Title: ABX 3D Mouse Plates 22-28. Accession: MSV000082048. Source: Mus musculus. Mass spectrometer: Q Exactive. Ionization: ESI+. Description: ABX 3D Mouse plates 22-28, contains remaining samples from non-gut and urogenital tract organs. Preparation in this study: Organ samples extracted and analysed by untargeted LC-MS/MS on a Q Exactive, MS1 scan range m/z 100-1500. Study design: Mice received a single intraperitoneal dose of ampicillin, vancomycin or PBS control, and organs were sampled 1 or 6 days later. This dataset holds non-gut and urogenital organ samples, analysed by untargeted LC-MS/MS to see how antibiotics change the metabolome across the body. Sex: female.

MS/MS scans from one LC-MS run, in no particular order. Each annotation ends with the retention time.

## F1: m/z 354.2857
strong (>30%): 103.075 [C5H11O2+]
medium (5-30%): 59.050 [C3H7O+] 87.044 [C4H7O2+]
## F2: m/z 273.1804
strong (>30%): 136.112 [C9H14N+] 196.133 [C11H18NO2+]
medium (5-30%): 84.960 109.101 [C8H13+] 134.096 [C9H12N+] 214.143 [C11H20NO3+]
weak (<5%): 188.983 198.802 218.869
## F3: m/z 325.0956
strong (>30%): 108.044 [C6H6NO+] 142.061 [C5H8N3O2+] 156.011 [C6H6NO2S+] 170.092 [C7H12N3O2+] 325.097 [C13H17N4O4S+ (precursor)]
medium (5-30%): 57.945 120.007 171.026 [C11H7S+] 297.065 [C11H13N4O4S+] 314.173
## F4: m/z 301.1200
strong (>30%): 255.113 [C15H15N2O2+]
medium (5-30%): 200.128 227.117 [C14H15N2O+] 237.909 256.115 301.118 [C16H17N2O4+ (precursor)]
weak (<5%): 93.070 [C7H9+] 120.892 141.971 227.081 [C13H11N2O2+] 252.283
## F5: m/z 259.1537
strong (>30%): 97.101 [C7H13+] 125.096 [C8H13O+]
medium (5-30%): 55.045 55.055 [C4H7+] 57.034 [C3H5O+] 63.021 67.054 [C5H7+] 79.055 [C6H7+] 83.086 [C6H11+] 107.085 [C8H11+] 114.114 135.081 [C9H11O+] 153.091 [C9H13O2+] 171.101 [C9H15O3+] 189.112 [C9H17O4+] 194.941 203.127 [C10H19O4+] 259.154 [C13H23O5+ (precursor)]
## F6: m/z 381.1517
strong (>30%): 137.096 [C9H13O+] 261.108 321.130 [C15H22NaO6+]
medium (5-30%): 79.054 [C6H7+] 197.117 [C11H17O3+] 228.958 381.150 [C17H26NaO8+ (precursor)]
## F7: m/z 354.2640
strong (>30%): 294.242 [C18H32NO2+] 354.264 [C20H36NO4+ (precursor)]
medium (5-30%): 67.054 [C5H7+] 69.070 [C5H9+] 71.086 [C5H11+] 93.070 [C7H9+] 135.117 [C10H15+] 147.117 [C11H15+] 227.168 276.233 [C18H30NO+] 277.216 [C18H29O2+]
## F8: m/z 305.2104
strong (>30%): 71.086 [C5H11+] 79.054 [C6H7+] 81.070 [C6H9+] 91.054 [C7H7+] 93.070 [C7H9+] 95.085 [C7H11+] 99.080 107.049 [C7H7O+] 135.080 [C9H11O+] 149.096 [C10H13O+] 163.111 [C11H15O+] 175.112 [C12H15O+] 177.127 [C12H17O+] 273.184 305.210 [C19H29O3+ (precursor)]
medium (5-30%): 55.055 [C4H7+] 67.055 [C5H7+] 80.050 83.086 [C6H11+] 97.065 [C6H9O+] 105.070 [C8H9+] 107.085 [C8H11+] 109.101 [C8H13+] 111.081 [C7H11O+] 117.070 [C9H9+] 119.085 [C9H11+] 121.065 [C8H9O+] 129.070 [C10H9+] 131.085 [C10H11+] 137.096 [C9H13O+] 145.101 [C11H13+] 147.080 [C10H11O+] 151.112 [C10H15O+] 157.101 [C12H13+] 171.117 [C13H15+] 245.190
## F9: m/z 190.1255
strong (>30%): 190.126 [C9H20NOS+ (precursor)]
medium (5-30%): 57.070 [C4H9+] 78.001 [CH4NOS+] 117.070 134.063 [C5H12NOS+] 148.977 166.988 167.977
weak (<5%): 67.055 [C5H7+] 131.085 166.943 184.957 187.822
## F10: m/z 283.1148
strong (>30%): 81.070 [C6H9+] 223.094 [C10H16NaO4+] 283.115 [C12H20NaO6+ (precursor)]
medium (5-30%): 89.060 [C4H9O2+] 93.070 [C7H9+] 241.097
weak (<5%): 50.977
## F11: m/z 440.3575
strong (>30%): 59.050 [C3H7O+]
medium (5-30%): 57.070 [C4H9+] 115.112 [C7H15O+] 117.091 [C6H13O2+] 173.153 [C10H21O2+]
## F12: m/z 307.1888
strong (>30%): 81.070 [C6H9+] 109.065 [C7H9O+] 121.065 [C8H9O+] 202.896 220.906 289.180 [C18H25O3+] 307.189 [C18H27O4+ (precursor)]
medium (5-30%): 57.034 [C3H5O+] 67.055 [C5H7+] 79.054 [C6H7+] 91.054 [C7H7+] 93.070 [C7H9+] 95.049 [C6H7O+] 95.086 [C7H11+] 105.070 [C8H9+] 107.049 [C7H7O+] 107.086 [C8H11+] 109.102 [C8H13+] 117.070 [C9H9+] 119.086 [C9H11+] 121.101 [C9H13+] 123.081 [C8H11O+] 133.101 [C10H13+] 135.080 [C9H11O+] 145.101 [C11H13+] 159.081 [C11H11O+] 161.096 [C11H13O+] 163.076 [C10H11O2+] 173.133 [C13H17+] 219.139 [C14H19O2+] 233.153 [C15H21O2+] 243.922 255.880 261.185 [C17H25O2+] 275.199 290.184
## F13: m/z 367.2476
strong (>30%): 293.211 [C18H29O3+] 367.247 [C21H35O5+ (precursor)]
medium (5-30%): 55.018 55.055 [C4H7+] 57.034 67.055 [C5H7+] 69.070 [C5H9+] 71.086 79.054 [C6H7+] 81.070 [C6H9+] 83.086 [C6H11+] 91.054 [C7H7+] 93.070 [C7H9+] 95.049 [C6H7O+] 95.085 [C7H11+] 97.101 [C7H13+] 99.080 105.070 [C8H9+] 107.085 [C8H11+] 109.101 [C8H13+] 119.085 [C9H11+] 121.101 [C9H13+] 125.096 [C8H13O+] 131.085 [C10H11+] 133.101 [C10H13+] 135.117 [C10H15+] 137.096 [C9H13O+] 149.096 [C10H13O+] 151.112 [C10H15O+] 163.111 [C11H15O+] 167.107 [C10H15O2+] 177.127 [C12H17O+] 275.200 [C18H27O2+] 294.214
weak (<5%): 123.080 [C8H11O+] 247.206
## F14: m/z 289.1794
strong (>30%): 159.081 [C11H11O+] 289.180 [C18H25O3+ (precursor)]
medium (5-30%): 55.055 [C4H7+] 57.034 [C3H5O+] 67.055 [C5H7+] 79.054 [C6H7+] 81.070 [C6H9+] 83.086 [C6H11+] 91.054 [C7H7+] 95.086 [C7H11+] 105.070 [C8H9+] 107.049 [C7H7O+] 107.086 [C8H11+] 119.086 [C9H11+] 121.064 [C8H9O+] 133.101 [C10H13+] 135.080 [C9H11O+] 145.065 [C10H9O+] 145.101 [C11H13+] 147.081 [C10H11O+] 157.101 [C12H13+] 161.096 [C11H13O+] 163.076 [C10H11O2+] 173.097 [C12H13O+] 233.154 [C15H21O2+] 237.909 271.169 [C18H23O2+]
weak (<5%): 84.960 93.070 [C7H9+] 149.097 [C10H13O+] 159.116 [C12H15+] 168.065 211.111 [C15H15O+] 219.897 243.174 [C17H23O+] 253.158 [C18H21O+]
## F15: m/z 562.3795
strong (>30%): 89.060 [C4H9O2+] 133.086 [C6H13O3+]
medium (5-30%): 59.050 [C3H7O+] 70.065 86.096 87.044 [C4H7O2+] 103.075 [C5H11O2+] 147.101 [C7H15O3+] 177.112 [C8H17O4+]
## F16: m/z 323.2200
strong (>30%): 81.070 [C6H9+] 109.065 [C7H9O+]
medium (5-30%): 79.055 [C6H7+] 93.070 [C7H9+] 95.086 [C7H11+] 121.101 [C9H13+] 163.112 [C11H15O+] 305.211 [C19H29O3+] 323.221 [C19H31O4+ (precursor)]
weak (<5%): 135.081 [C9H11O+] 273.185 [C18H25O2+]
## F17: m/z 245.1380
strong (>30%): 97.101 [C7H13+] 125.096 [C8H13O+] 189.112 [C9H17O4+] 245.137 [C12H21O5+ (precursor)]
medium (5-30%): 55.055 [C4H7+] 57.034 [C3H5O+] 62.060 67.055 [C5H7+] 79.054 [C6H7+] 81.070 [C6H9+] 83.086 [C6H11+] 107.085 [C8H11+] 118.967 135.080 [C9H11O+] 153.091 [C9H13O2+] 171.101 [C9H15O3+] 204.109 212.880 213.114 227.127 [C12H19O4+] 235.896
weak (<5%): 57.070 [C4H9+] 207.875 222.117
## F18: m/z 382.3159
strong (>30%): 59.050 [C3H7O+]
medium (5-30%): 57.070 [C4H9+] 115.112 [C7H15O+] 117.091 [C6H13O2+] 119.085 [C9H11+] 173.154 [C10H21O2+]

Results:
F1 (354.2857): Ion C17H40NO6+, likely [M+NH4]+ of C17H36O6; structure open. Likely class: Organooxygen compounds. Retention 5.7 min.
Chance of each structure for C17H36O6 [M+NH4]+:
- CCCCOCCOCCOCOCCOCCOCCCC 42%
- none of these 58%
F2 (273.1804): Ion C13H25N2O4+, likely [M+NH4]+ of C13H21NO4; structure open. Retention 4.5 min.
F3 (325.0956): Ion C13H17N4O4S+, likely [M+H]+ of C13H16N4O4S; structure open. Likely class: Benzene and substituted derivatives. Retention 4.1 min.
Chance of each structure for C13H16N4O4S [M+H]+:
- CCOc1nc(NS(=O)(=O)c2ccc(N)cc2)cc(OC)n1 (in silico) 9%
- CCOc1cc(NS(=O)(=O)c2ccc(N)cc2)nc(OC)n1 (in silico) 5%
- CCOc1cc(OC)nc(NS(=O)(=O)c2ccc(N)cc2)n1 (in silico) 3%
- none of these 83%
F4 (301.1200): Ion C16H17N2O4+, likely [M+H]+ of C16H16N2O4; structure open. Retention 3.5 min.
F5 (259.1537): Ion C13H23O5+, likely [M+H]+ of C13H22O5; structure open. Retention 3.9 min.
Chance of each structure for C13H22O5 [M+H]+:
- COC(=O)CCCCCCCC(=O)OCC1CO1 (in silico) 5%
- 9-[(3-methyloxiran-2-yl)methoxy]-9-oxononanoic acid, CC1OC1COC(=O)CCCCCCCC(=O)O 4%
- 10-(oxiran-2-ylmethoxy)-10-oxodecanoic acid, O=C(O)CCCCCCCCC(=O)OCC1CO1 3%
- none of these 88%
F6 (381.1517): Ion C17H26NaO8+, likely [M+Na]+ of C17H26O8; structure open. Likely class: Carboxylic acids and derivatives. Retention 4.1 min.
Chance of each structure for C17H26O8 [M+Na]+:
- CCC(=O)C(OC(C)=O)C1OC(C)C(C)C(OC(C)=O)C1OC(C)=O 7%
- CCC1CC(COC(C)=O)C(OC(C)=O)C(OC(C)=O)C1OC(C)=O 6%
- none of these 87%
F7 (354.2640): Ion formula C20H36NO4+; adduct and structure open. Retention 4.2 min.
F8 (305.2104): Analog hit: FA 20:4;O | [M+H-H2O]+ | delta +1.9793 | +O -CH2. Ion formula C19H29O3+. The formula is firmer than the structure. Retention 6.0 min.
F9 (190.1255): Ion formula C9H20NOS+; adduct and structure open. Retention 3.8 min.
F10 (283.1148): Ion C12H20NaO6+, likely [M+Na]+ of C12H20O6; structure open. Likely class: Carboxylic acids and derivatives. Retention 4.1 min.
Chance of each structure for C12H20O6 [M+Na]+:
- 2,2-bis(acetyloxymethyl)butyl acetate, CCC(COC(C)=O)(COC(C)=O)COC(C)=O 12%
- 4,6-diacetyloxyhexyl acetate, CC(=O)OCCCC(CCOC(C)=O)OC(C)=O 11%
- 4,5-diacetyloxyhexyl acetate, CC(=O)OCCCC(OC(C)=O)C(C)OC(C)=O 3%
- none of these 74%
F11 (440.3575): Ion C22H50NO7+, likely [M+NH4]+ of C22H46O7; structure open. Likely class: Organooxygen compounds. Retention 6.0 min.
Chance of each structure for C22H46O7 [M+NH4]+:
- CCCCOCC(C)OCC(C)OCC(C)OCC(C)OCC(C)OCC(C)O 44%
- CCCCOC(C)COC(C)COC(C)COC(C)COC(C)COC(C)CO 14%
- CC(C)COC(C)COC(C)COC(C)COC(C)COC(C)COC(C)CO 5%
- none of these 37%
F12 (307.1888): Ion formula C18H27O4+; adduct and structure open. Retention 4.9 min.
F13 (367.2476): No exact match. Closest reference: FA 18:2;O3 ([M+H-H2O]+ 311.2217), shifted by +56.0262 (+C3H4O). That gives C21H35O5+. Treat the relationship as a lead only. Retention 5.7 min.
F14 (289.1794): Ion formula C18H25O3+; adduct and structure open. Retention 4.9 min.
F15 (562.3795): Ion C25H56NO12+, likely [M+NH4]+ of C25H52O12; structure open. Likely class: Organooxygen compounds. Retention 3.4 min.
Chance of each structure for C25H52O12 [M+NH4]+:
- CC(C)OCCOCCOCCOCCOCCOCCOCCOCCOCCOCCOCCO 6%
- CCOCCOCCOCCOCCOCCOCCOCCOCCOCCOCCOCCOC 5%
- CC(COCCOCCOCCOCCOCCO)OCC(C)OCC(C)OCCOCCOCCO (in silico) 4%
- none of these 85%
F16 (323.2200): Ion formula C19H31O4+; adduct and structure open. Retention 5.3 min.
F17 (245.1380): Ion formula C12H21O5+; adduct and structure open. Retention 5.2 min.
F18 (382.3159): Ion C19H44NO6+, likely [M+NH4]+ of C19H40O6; structure open. Likely class: Organooxygen compounds. Retention 5.6 min.
Chance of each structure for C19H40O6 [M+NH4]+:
- 5,8,11,14-tetramethyl-4,7,10,13,16-pentaoxaicosan-2-ol, CCCCOCC(C)OCC(C)OCC(C)OCC(C)OCC(C)O 21%
- CCCCOC(C)COC(C)COC(C)COC(C)COC(C)CO 10%
- CC(C)COC(C)COC(C)COC(C)COC(C)COC(C)CO 6%
- none of these 63%
